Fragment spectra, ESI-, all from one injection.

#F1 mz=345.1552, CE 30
59.014 1000 "C2H3O2-"
87.009 325 "C3H3O3-"
345.157 280 "C16H25O8- precursor"
113.061 96 "C6H9O2-"
55.070 95
275.122 93
ID: Ion formula C16H25O8-; adduct and structure open. Estimated probability 0.91. Retention time: 0.9 min.

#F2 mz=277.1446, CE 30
59.014 1000 "C2H3O2-"
205.160 480 "C14H21O-"
277.144 446 "C16H21O4- precursor"
233.155 348 "C15H21O2-"
164.033 245
ID: Ion formula C16H21O4-; adduct and structure open. Estimated probability 0.95. Retention time: 1.0 min.

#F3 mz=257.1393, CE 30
257.140 1000 "C13H21O5- precursor"
87.009 662 "C3H3O3-"
153.092 514 "C9H13O2-"
111.045 337 "C6H7O2-"
ID: Ion formula C13H21O5-; adduct and structure open. Estimated probability 0.97. Retention time: 1.0 min.

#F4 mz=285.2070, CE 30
59.014 1000 "C2H3O2-"
285.207 984 "C16H29O4- precursor"
267.197 147 "C16H27O3-"
121.030 122 "C7H5O2-"
187.805 119
211.981 91
ID: Ion formula C16H29O4-; adduct and structure open. Estimated probability 0.99. Retention time: 1.0 min.

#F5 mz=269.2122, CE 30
269.213 1000 "C16H29O3- precursor"
225.149 233 "C13H21O3-"
59.014 213 "C2H3O2-"
72.993 194 "C2HO3-"
149.114 139
ID: Ion formula C16H29O3-; adduct and structure open. Estimated probability 0.94. Retention time: 1.0 min.

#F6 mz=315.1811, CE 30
59.014 1000 "C2H3O2-"
315.183 301 "C16H27O6- precursor"
87.009 270 "C3H3O3-"
223.029 166
ID: Ion formula C16H27O6-; adduct and structure open. Estimated probability 0.93. Retention time: 1.0 min.

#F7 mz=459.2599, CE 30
59.014 1000 "C2H3O2-"
61.988 393
62.935 316
ID: Ion formula C23H39O9-; adduct and structure open. This ion alone may not settle the call. Estimated probability 0.91. Retention time: 1.0 min.

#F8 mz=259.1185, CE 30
259.120 1000 "C12H19O6- precursor"
87.009 892 "C3H3O3-"
59.014 685 "C2H3O2-"
57.035 217 "C3H5O-"
73.030 170 "C3H5O2-"
99.045 152 "C5H7O2-"
213.003 142
ID: Ion formula C12H19O6-; adduct and structure open. Estimated probability 1.00. Retention time: 1.0 min.

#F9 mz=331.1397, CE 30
59.014 1000 "C2H3O2-"
87.009 118 "C3H3O3-"
271.120 102
249.153 101
52.989 86
71.975 84
105.075 79
ID: Ion formula C15H23O8-; adduct and structure open. Estimated probability 0.99. Retention time: 1.0 min.

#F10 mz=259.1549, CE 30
87.009 1000 "C3H3O3-"
59.014 771 "C2H3O2-"
259.156 418 "C13H23O5- precursor"
99.045 327 "C5H7O2-"
73.030 220 "C3H5O2-"
111.082 215 "C7H11O-"
137.097 143 "C9H13O-"
ID: Ion formula C13H23O5-; adduct and structure open. Estimated probability 1.00. Retention time: 1.0 min.

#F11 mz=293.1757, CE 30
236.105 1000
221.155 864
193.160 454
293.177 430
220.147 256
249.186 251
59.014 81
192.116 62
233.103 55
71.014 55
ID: Unknown. Retention time: 1.0 min.

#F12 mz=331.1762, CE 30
59.014 1000 "C2H3O2-"
87.009 208 "C3H3O3-"
331.175 204 "C16H27O7- precursor"
271.120 196
69.034 117 "C4H5O-"
113.061 104 "C6H9O2-"
73.030 91 "C3H5O2-"
181.969 83
ID: Ion formula C16H27O7-; adduct and structure open. Estimated probability 0.98. Retention time: 1.0 min.

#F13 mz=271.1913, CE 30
271.192 1000 "C15H27O4- precursor"
87.009 797 "C3H3O3-"
183.103 514 "C10H15O3-"
59.014 455 "C2H3O2-"
57.035 333 "C3H5O-"
240.905 331
149.093 321
168.151 308
ID: Ion formula C15H27O4-; adduct and structure open. Estimated probability 0.97. Retention time: 1.1 min.

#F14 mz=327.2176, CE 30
59.014 1000 "C2H3O2-"
309.243 497
87.009 353 "C3H3O3-"
113.100 267
286.145 263
ID: Ion formula C18H31O5-; adduct and structure open. Estimated probability 0.90. Retention time: 1.1 min.

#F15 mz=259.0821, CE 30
59.014 1000 "C2H3O2-"
87.009 943 "C3H3O3-"
99.045 462 "C5H7O2-"
259.086 301
111.082 260 "C7H11O-"
143.072 246 "C7H11O3-"
114.862 207
ID: Ion formula C11H15O7-; adduct and structure open. Estimated probability 0.99. Retention time: 1.1 min.

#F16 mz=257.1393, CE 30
257.140 1000 "C13H21O5- precursor"
87.009 696 "C3H3O3-"
57.034 451 "C3H5O-"
153.093 412 "C9H13O2-"
139.077 365 "C8H11O2-"
59.014 358 "C2H3O2-"
ID: Ion formula C13H21O5-; adduct and structure open. Estimated probability 0.97. Retention time: 1.1 min.

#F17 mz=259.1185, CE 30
259.119 1000 "C12H19O6- precursor"
87.008 858 "C3H3O3-"
59.014 660 "C2H3O2-"
99.045 254 "C5H7O2-"
57.035 191 "C3H5O-"
93.875 161
50.896 138
ID: Ion formula C12H19O6-; adduct and structure open. Estimated probability 1.00. Retention time: 1.1 min.

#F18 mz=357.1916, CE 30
59.014 1000 "C2H3O2-"
87.009 522 "C3H3O3-"
57.035 239 "C3H5O-"
295.345 203
69.041 194
ID: Ion formula C18H29O7-; adduct and structure open. Estimated probability 0.96. Retention time: 1.1 min.

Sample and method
Acquired on: Thermo Orbitrap ID-X Tribrid
Run type: pooled QC
Method: negative mode lipidomics, C18
Sample: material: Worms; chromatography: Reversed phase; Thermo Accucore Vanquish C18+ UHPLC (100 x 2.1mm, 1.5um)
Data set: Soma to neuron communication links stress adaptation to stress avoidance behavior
